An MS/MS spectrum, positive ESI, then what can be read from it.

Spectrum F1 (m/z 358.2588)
193.122 | 999 C12H17O2+ (C7H19NO3 lost)
119.049 | 369 C8H7O+
177.091 | 359 C11H13O2+ (C8H23NO3 lost)
291.195 | 324 C18H27O3+ (CH9NO2 lost)
163.075 | 295 C10H11O2+ (C9H25NO3 lost)
105.034 | 258 C7H5O+
178.095 | 159
71.086 | 118 C5H11+
99.080 | 100 C6H11O+
125.096 | 95 C8H13O+
164.079 | 95
120.052 | 95
81.070 | 88 C6H9+
109.101 | 83 C8H13+
107.085 | 76 C8H11+
95.086 | 70 C7H11+
93.070 | 69 C7H9+
67.055 | 68 C5H7+
Best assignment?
Likely formula C19H32O5 ([M+NH4]+, ion C19H36NO5+). Elutes at 4.7 min.

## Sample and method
Source given for the study: environmental samples
Instrument: Q Exactive
Preparation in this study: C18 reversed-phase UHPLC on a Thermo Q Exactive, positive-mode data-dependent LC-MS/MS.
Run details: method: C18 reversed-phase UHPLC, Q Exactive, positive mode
Dataset: EMP 500 Metabolomics
